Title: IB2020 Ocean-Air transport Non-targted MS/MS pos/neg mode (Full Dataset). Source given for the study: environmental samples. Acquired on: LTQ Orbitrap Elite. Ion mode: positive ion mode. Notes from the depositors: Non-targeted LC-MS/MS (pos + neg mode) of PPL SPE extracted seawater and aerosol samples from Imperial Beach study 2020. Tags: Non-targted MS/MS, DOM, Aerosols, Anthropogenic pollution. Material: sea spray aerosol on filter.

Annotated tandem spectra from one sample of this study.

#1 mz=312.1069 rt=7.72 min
(195.0646, 1.00) = C10H11O4+,(224.0664, 0.05),(252.1088, 0.04),(177.0543, 0.04) = C10H9O3+,(223.0599, 0.03),(263.7336, 0.03),(294.0731, 0.02),(266.0708, 0.02),(53.0285, 0.02),(105.9200, 0.02)
Identity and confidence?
Composition C14H18NO7+; not identified further. Confidence 0.99.

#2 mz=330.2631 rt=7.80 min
(127.0750, 1.00) = C7H11O2+,(218.1379, 0.48) = C10H20NO4+,(95.0489, 0.47) = C6H7O+,(221.1514, 0.34),(143.0701, 0.31) = C7H11O3+,(298.1855, 0.22),(62.0900, 0.21),(206.2350, 0.21),(189.1690, 0.21),(284.1722, 0.21)
Identity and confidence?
Composition C18H36NO4+; not identified further. Confidence 0.94.

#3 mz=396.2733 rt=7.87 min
(170.1170, 1.00) = C9H16NO2+,(152.1065, 0.73) = C9H14NO+,(135.0795, 0.16) = C9H11O+,(109.1007, 0.13) = C8H13+,(306.2425, 0.10) = C19H32NO2+ (C3H6O3 lost),(226.1799, 0.09) = C13H24NO2+,(360.2507, 0.08) = C22H34NO3+ (2 H2O lost),(101.0593, 0.07) = C5H9O2+,(378.2629, 0.06) = C22H36NO4+ (H2O lost),(383.9988, 0.06)
Annotation?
Ion C22H38NO5+, likely [M+H]+ of C22H37NO5; structure open. Confidence 0.79.
Ranked candidates for C22H37NO5 [M+H]+: Prostaglandin H2-ethanolamine, CCCCCC(O)C=CC1C2CC(OO2)C1CC=CCCCC(=O)NCCO 34% | Prostaglandin D2 ethanolamide, CCCCCC(O)C=CC1C(=O)CC(O)C1CC=CCCCC(=O)NCCO 21% | none of these 45%

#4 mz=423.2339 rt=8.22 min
(423.2335, 1.00) = C21H36NaO7+ precursor,(251.1240, 0.18) = C12H20NaO4+,(195.0984, 0.14) = C9H16NaO3+,(229.1425, 0.04) = C12H21O4+,(363.2125, 0.04) = C19H32NaO5+ (C2H4O2 lost),(293.1355, 0.02) = C14H22NaO5+,(193.0833, 0.02) = C9H14NaO3+,(123.0415, 0.02) = C5H8NaO2+,(307.1508, 0.02) = C15H24NaO5+,(307.1883, 0.01) = C18H27O4+
Annotation?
Ion C21H36NaO7+, likely [M+Na]+ of C21H36O7; structure open. Confidence 0.93.

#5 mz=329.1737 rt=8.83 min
(283.1680, 1.00) = C19H23O2+ (CH2O2 lost),(265.1576, 0.44) = C19H21O+ (CH2O2 + H2O lost),(329.1719, 0.36) = C20H25O4+ precursor,(267.1731, 0.29) = C19H23O+ (CH2O3 lost),(311.1630, 0.27) = C20H23O3+ (H2O lost),(255.1730, 0.11) = C18H23O+ (C2H2O3 lost),(223.1109, 0.11) = C16H15O+,(269.1898, 0.08),(268.2616, 0.07),(225.1268, 0.06) = C16H17O+
What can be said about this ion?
Ion C20H25O4+, likely [M+H]+ of C20H24O4; structure open. Confidence 0.81.
